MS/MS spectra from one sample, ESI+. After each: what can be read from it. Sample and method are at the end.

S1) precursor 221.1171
++++ [50-100%]: 85.029 [C4H5O2+] 175.112 [C12H15O+ loss of CH2O2] 221.117 [precursor] | +++ [20-50%]: 137.060 [C8H9O2+ loss of C5H8O] 161.096 [C11H13O+ loss of C2H4O2] 165.055 [C9H9O3+ loss of C4H8] 193.122 [C12H17O2+ loss of CO] | ++ [5-20%]: 81.071 [C6H9+] 95.086 [C7H11+] 105.070 [C8H9+] 119.086 [C9H11+] 133.101 [C10H13+ loss of C3H4O3] 137.096 [C9H13O+ loss of C4H4O2] 147.117 [C11H15+ loss of C2H2O3] 151.112 [C10H15O+ loss of C3H2O2] 160.088 179.106 [C11H15O2+ loss of C2H2O] 203.107 [C13H15O2+ loss of H2O] | + [0-5%]: 109.102 [C8H13+] 121.101 [C9H13+] 123.081 [C8H11O+ loss of C5H6O2] 125.060 [C7H9O2+ loss of C6H8O] 157.101 [C12H13+ loss of CH2O2 + H2O] 165.091 [C10H13O2+ loss of C3H4O] 188.083
Result: Ion formula C13H17O3+; adduct and structure open. Estimated probability 1.00. Retention time: 10.3 min.

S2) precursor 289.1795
++++ [50-100%]: 271.170 [C18H23O2+ loss of H2O] 271.206 289.180 [precursor] | +++ [20-50%]: 95.086 [C7H11+] 159.117 [C12H15+] 173.133 [C13H17+] 187.112 [C13H15O+] 215.143 [C15H19O+ loss of C3H6O2] 229.159 [C16H21O+ loss of C2H4O2] | ++ [5-20%]: 81.071 [C6H9+] 105.070 [C8H9+] 107.086 [C8H11+] 109.102 [C8H13+] 119.086 [C9H11+] 121.101 [C9H13+] 123.081 [C8H11O+] 131.086 [C10H11+] 133.102 [C10H13+] 135.081 [C9H11O+] 145.101 [C11H13+] 147.117 [C11H15+] 149.096 [C10H13O+] 157.101 [C12H13+] 169.101 [C13H13+] 171.117 [C13H15+] 173.097 [C12H13O+] 175.112 [C12H15O+] 185.133 [C14H17+] 187.149 [C14H19+] 189.127 [C13H17O+] 201.127 215.179 [C16H23+ loss of C2H2O3] 225.163 229.123 [C15H17O2+ loss of C3H8O] 243.175 [C17H23O+ loss of CH2O2] 257.154 [C17H21O2+ loss of CH4O]
Result: Ion formula C18H25O3+; adduct and structure open. Estimated probability 1.00. Retention time: 10.3 min.

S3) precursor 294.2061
++++ [50-100%]: 221.117 [C13H17O3+ loss of C4H11N] | +++ [20-50%]: 161.096 [C11H13O+] 165.054 [C9H9O3+] 203.106 | ++ [5-20%]: 175.112 [C12H15O+] 179.106 [C11H15O2+]
Result: Ion formula C17H28NO3+; adduct and structure open. Class: Benzene and substituted derivatives. Estimated probability 1.00. Retention time: 10.3 min.

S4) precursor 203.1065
++++ [50-100%]: 161.096 [C11H13O+ loss of C2H2O] | +++ [20-50%]: 203.107 [precursor] | ++ [5-20%]: 175.112 [C12H15O+ loss of CO] | + [0-5%]: 105.070 [C8H9+ loss of C5H6O2] 133.101 [C10H13+ loss of C3H2O2]
Result: Ion formula C13H15O2+; adduct and structure open. Estimated probability 1.00. Retention time: 10.3 min.

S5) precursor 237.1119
++++ [50-100%]: 181.050 [C9H9O4+ loss of C4H8] 209.117 [C12H17O3+ loss of CO] 237.111 [precursor] | +++ [20-50%]: 111.044 [C6H7O2+] 153.055 [C8H9O3+ loss of C5H8O] 163.039 [C9H7O3+ loss of C4H10O] 191.107 [C12H15O2+ loss of CH2O2] | ++ [5-20%]: 81.070 [C6H9+] 83.050 [C5H7O+] 83.086 [C6H11+] 85.029 [C4H5O2+] 93.070 [C7H9+] 95.086 [C7H11+] 97.065 [C6H9O+] 107.086 [C8H11+] 109.102 [C8H13+] 111.081 [C7H11O+] 121.101 [C9H13+] 123.117 [C9H15+] 125.024 [C6H5O3+] 125.060 [C7H9O2+] 125.096 [C8H13O+] 135.044 [C8H7O2+] 135.117 [C10H15+] 149.023 [C8H5O3+ loss of C5H12O] 149.096 [C10H13O+ loss of C3H4O3] 153.091 [C9H13O2+ loss of C4H4O2] 163.112 [C11H15O+ loss of C2H2O3] 177.090 181.123 [C11H17O2+ loss of C2O2] 191.143 195.101 [C11H15O3+ loss of C2H2O] 209.190 219.101 [C13H15O3+ loss of H2O] 219.136 | + [0-5%]: 145.101 [C11H13+ loss of C2H4O4]
Result: Ion formula C13H17O4+; adduct and structure open. Estimated probability 0.99. Retention time: 10.4 min.
Chance of each structure for C13H16O4 [M+H]+: CC1(C)CC(=O)C2=C(C1)OC1OC(=O)CC21C 6%; CC1(C)CC(=O)C2=C(C1)OC1(CCC(=O)O1)C2 6%; something else 88%

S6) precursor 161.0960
++++ [50-100%]: 161.096 [precursor] | ++ [5-20%]: 105.070 [C8H9+ loss of C3H4O] 133.101 [C10H13+ loss of CO] 146.073 [C10H10O+•] | + [0-5%]: 79.055 [C6H7+ loss of C5H6O] 91.055 [C7H7+ loss of C4H6O] 93.070 [C7H9+ loss of C4H4O] 107.050 [C7H7O+ loss of C4H6] 119.086 [C9H11+ loss of C2H2O] 121.065 [C8H9O+ loss of C3H4] 128.062 131.049 [C9H7O+ loss of C2H6] 131.086 [C10H11+ loss of CH2O] 133.065 [C9H9O+ loss of C2H4] 143.086 [C11H11+ loss of H2O]
Result: Ion formula C11H13O+; adduct and structure open. Estimated probability 1.00. Retention time: 10.4 min.

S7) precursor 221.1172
++++ [50-100%]: 161.096 [C11H13O+ loss of C2H4O2] 165.055 [C9H9O3+ loss of C4H8] 221.117 [precursor] | +++ [20-50%]: 137.060 [C8H9O2+ loss of C5H8O] 175.112 [C12H15O+ loss of CH2O2] 179.107 [C11H15O2+ loss of C2H2O] | ++ [5-20%]: 123.117 [C9H15+ loss of C4H2O3] 133.101 [C10H13+ loss of C3H4O3] 193.122 [C12H17O2+ loss of CO] 203.107 [C13H15O2+ loss of H2O] | + [0-5%]: 95.086 [C7H11+] 105.070 [C8H9+]
Result: Ion formula C13H17O3+; adduct and structure open. Estimated probability 1.00. Retention time: 10.5 min.

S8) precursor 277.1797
++++ [50-100%]: 235.169 [C15H23O2+ loss of C2H2O] 277.180 [precursor] | ++ [5-20%]: 161.096 [C11H13O+] 179.107 [C11H15O2+ loss of C6H10O] 203.107 [C13H15O2+ loss of C4H10O] 221.117 [C13H17O3+ loss of C4H8] | + [0-5%]: 165.055 [C9H9O3+]
Result: Ion formula C17H25O3+; adduct and structure open. Estimated probability 1.00. Retention time: 10.5 min.
Chance of each structure for C17H24O3 [M+H]+: CC(=O)OC=C1C=C(C(C)(C)C)C(=O)C(C(C)(C)C)=C1 24%; (3,6-ditert-butyl-2-formylphenyl) acetate, CC(=O)Oc1c(C(C)(C)C)ccc(C(C)(C)C)c1C=O 3%; something else 73%

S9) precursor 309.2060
++++ [50-100%]: 193.122 [C12H17O2+] 221.117 [C13H17O3+ loss of C5H12O] | +++ [20-50%]: 253.143 [C14H21O4+ loss of C4H8] | ++ [5-20%]: 115.039 [C5H7O3+] 137.060 [C8H9O2+] 165.055 [C9H9O3+] 309.208 [precursor] | + [0-5%]: 85.029 [C4H5O2+] 239.128 [C13H19O4+ loss of C5H10]
Result: Ion C18H29O4+, likely [M+H]+ of C18H28O4; structure open. Estimated probability 0.98. Retention time: 10.5 min.

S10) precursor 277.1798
++++ [50-100%]: 235.169 [C15H23O2+ loss of C2H2O] 277.180 [precursor] | ++ [5-20%]: 161.096 [C11H13O+] 165.055 [C9H9O3+] 179.107 [C11H15O2+ loss of C6H10O] 203.107 [C13H15O2+ loss of C4H10O] 221.117 [C13H17O3+ loss of C4H8] | + [0-5%]: 175.112 [C12H15O+]
Result: Ion formula C17H25O3+; adduct and structure open. Estimated probability 1.00. Retention time: 10.6 min.
Chance of each structure for C17H24O3 [M+H]+: CC(=O)OC=C1C=C(C(C)(C)C)C(=O)C(C(C)(C)C)=C1 24%; (3,6-ditert-butyl-2-formylphenyl) acetate, CC(=O)Oc1c(C(C)(C)C)ccc(C(C)(C)C)c1C=O 3%; something else 73%

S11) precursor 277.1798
++++ [50-100%]: 235.169 [C15H23O2+ loss of C2H2O] 277.180 [precursor] | +++ [20-50%]: 161.096 [C11H13O+] 179.107 [C11H15O2+ loss of C6H10O] | ++ [5-20%]: 133.101 [C10H13+] 221.117 [C13H17O3+ loss of C4H8] 259.206
Result: Ion formula C17H25O3+; adduct and structure open. Estimated probability 1.00. Retention time: 10.7 min.
Chance of each structure for C17H24O3 [M+H]+: CC(=O)OC=C1C=C(C(C)(C)C)C(=O)C(C(C)(C)C)=C1 24%; (3,6-ditert-butyl-2-formylphenyl) acetate, CC(=O)Oc1c(C(C)(C)C)ccc(C(C)(C)C)c1C=O 3%; something else 73%

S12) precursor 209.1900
++++ [50-100%]: 209.190 [precursor] | ++ [5-20%]: 81.071 [C6H9+] 93.070 [C7H9+] 95.086 [C7H11+] 97.065 [C6H9O+] 107.086 [C8H11+] 111.081 [C7H11O+ loss of C7H14] | + [0-5%]: 79.055 [C6H7+] 83.050 [C5H7O+] 83.086 [C6H11+] 85.065 [C5H9O+] 85.102 [C6H13+] 91.055 [C7H7+] 97.102 [C7H13+] 109.102 [C8H13+] 121.101 [C9H13+ loss of C5H12O] 123.117 [C9H15+ loss of C5H10O] 125.096 [C8H13O+ loss of C6H12] 135.117 [C10H15+ loss of C4H10O] 139.112 [C9H15O+ loss of C5H10] 149.133 [C11H17+ loss of C3H8O] 153.127 [C10H17O+ loss of C4H8] 167.143 [C11H19O+ loss of C3H6] 191.179 [C14H23+ loss of H2O]
Result: Ion formula C14H25O+; adduct and structure open. Estimated probability 1.00. Retention time: 10.7 min.

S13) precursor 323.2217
++++ [50-100%]: 133.065 [C9H9O+] 161.096 [C11H13O+] 205.122 [C13H17O2+] | +++ [20-50%]: 81.071 [C6H9+] 89.060 95.086 [C7H11+] 107.086 [C8H11+] 109.102 [C8H13+] 119.086 [C9H11+] 121.101 [C9H13+] 133.102 [C10H13+] 147.117 [C11H15+] 165.091 [C10H13O2+] 175.076 [C11H11O2+] 263.144 291.197 [C18H27O3+ loss of CH4O] 305.190 305.247 | ++ [5-20%]: 83.086 [C6H11+] 85.102 [C6H13+] 93.071 [C7H9+] 97.102 [C7H13+] 98.985 105.071 [C8H9+] 123.081 [C8H11O+] 123.117 [C9H15+] 135.117 [C10H15+] 137.097 [C9H13O+] 151.097 [C6H15O4+] 151.112 [C10H15O+] 175.112 [C12H15O+] 193.123 [C12H17O2+] 235.132 259.169 [C17H23O2+ loss of C2H8O2] 267.159 [C15H23O4+ loss of C4H8] 291.137
Result: Ion formula C19H31O4+; adduct and structure open. Estimated probability 0.99. Retention time: 10.8 min.

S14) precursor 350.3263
++++ [50-100%]: 87.045 [C4H7O2+] 89.060 151.097 [C6H15O4+] | +++ [20-50%]: 85.102 [C6H13+] 133.086 333.300 [C19H41O4+ loss of NH3] | + [0-5%]: 107.071 [C4H11O3+]
Result: Ion C19H44NO4+, likely [M+NH4]+ of C19H40O4; structure open. Estimated probability 0.93. Retention time: 10.8 min.
Chance of each structure for C19H40O4 [M+NH4]+: 2-[2-(2-tridecoxyethoxy)ethoxy]ethanol, CCCCCCCCCCCCCOCCOCCOCCO 46%; 2-[2-[2-(11-methyldodecoxy)ethoxy]ethoxy]ethanol, CC(C)CCCCCCCCCCOCCOCCOCCO 5%; CCCCCCCCCCCCOCCCOCCOCCO (in silico) 3%; something else 46%

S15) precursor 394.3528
++++ [50-100%]: 89.060 133.086 195.123 [C8H19O5+] 377.326 [C21H45O5+ loss of NH3] | +++ [20-50%]: 85.102 [C6H13+] | ++ [5-20%]: 107.071 [C4H11O3+] 149.024 151.097 [C6H15O4+] 177.112 394.350 [precursor] | + [0-5%]: 113.097 [C7H13O+]
Result: Ion C21H48NO5+, likely [M+NH4]+ of C21H44O5; structure open. Estimated probability 0.97. Retention time: 10.9 min.
Chance of each structure for C21H44O5 [M+NH4]+: 2-[2-[2-(2-tridecoxyethoxy)ethoxy]ethoxy]ethanol, CCCCCCCCCCCCCOCCOCCOCCOCCO 39%; 2-[2-[2-[2-(11-methyldodecoxy)ethoxy]ethoxy]ethoxy]ethanol, CC(C)CCCCCCCCCCOCCOCCOCCOCCO 11%; CCCCCCCCCC(C)CCOCCOCCOCCOCCO (in silico) 3%; something else 47%

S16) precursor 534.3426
++++ [50-100%]: 213.185 [C13H25O2+] 237.112 [C13H17O4+] 247.170 [C16H23O2+] 275.164 [C17H23O3+] 293.175 [C17H25O4+] | +++ [20-50%]: 137.096 [C9H13O+] 191.107 [C12H15O2+] 207.138 [C13H19O2+] 219.101 499.304 | ++ [5-20%]: 81.071 [C6H9+] 95.086 [C7H11+] 97.065 [C6H9O+] 101.024 [C4H5O3+] 107.086 [C8H11+] 109.102 [C8H13+] 121.101 [C9H13+] 149.096 [C10H13O+] 155.071 [C8H11O3+] 161.133 [C12H17+] 163.112 [C11H15O+] 179.143 [C12H19O+] 181.051 [C9H9O4+] 209.117 [C12H17O3+] 215.143 [C15H19O+] 229.159 [C16H21O+] 233.153 [C15H21O2+] 247.097 [C14H15O4+] 257.155 [C17H21O2+] 265.180 293.142 443.242 461.255 [C26H37O7+ loss of C4H11N] | + [0-5%]: 145.102 [C11H13+] 177.091 [C11H13O2+] 187.148 [C14H19+]
Result: Ion C30H48NO7+, likely [M+NH4]+ of C30H44O7; structure open. Estimated probability 0.99. Retention time: 10.9 min.

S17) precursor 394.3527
++++ [50-100%]: 89.060 133.086 195.123 [C8H19O5+] | +++ [20-50%]: 85.102 [C6H13+] 377.326 | ++ [5-20%]: 107.071 [C4H11O3+] 151.097 [C6H15O4+] 177.112 | + [0-5%]: 83.086 [C6H11+] 117.055 [C5H9O3+]
Result: Ion C21H48NO5+, likely [M+NH4]+ of C21H44O5; structure open. Estimated probability 0.95. Retention time: 11.0 min.
Chance of each structure for C21H44O5 [M+NH4]+: 2-[2-[2-(2-tridecoxyethoxy)ethoxy]ethoxy]ethanol, CCCCCCCCCCCCCOCCOCCOCCOCCO 13%; 2-[2-[2-(2-tridecan-7-yloxyethoxy)ethoxy]ethoxy]ethanol, CCCCCCC(CCCCCC)OCCOCCOCCOCCO 6%; CCCCCCCCCCCC(C)OCCOCCOCCOCCO (in silico) 4%; something else 77%

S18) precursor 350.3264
++++ [50-100%]: 89.060 151.097 [C6H15O4+] | ++ [5-20%]: 85.102 [C6H13+] 107.071 [C4H11O3+] 133.086
Result: Ion C19H44NO4+, likely [M+NH4]+ of C19H40O4; structure open. Class: Organooxygen compounds. Estimated probability 0.93. Retention time: 11.1 min.
Chance of each structure for C19H40O4 [M+NH4]+: 2-[2-(2-tridecoxyethoxy)ethoxy]ethanol, CCCCCCCCCCCCCOCCOCCOCCO 50%; 2-[2-(2-tridecan-2-yloxyethoxy)ethoxy]ethanol, CCCCCCCCCCCC(C)OCCOCCOCCO 9%; something else 41%

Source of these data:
Source given for the study: environmental samples
Acquired on: Q Exactive
Preparation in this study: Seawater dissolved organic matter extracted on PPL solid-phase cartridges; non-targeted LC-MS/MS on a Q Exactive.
Extract: PPL solid-phase extraction
Material: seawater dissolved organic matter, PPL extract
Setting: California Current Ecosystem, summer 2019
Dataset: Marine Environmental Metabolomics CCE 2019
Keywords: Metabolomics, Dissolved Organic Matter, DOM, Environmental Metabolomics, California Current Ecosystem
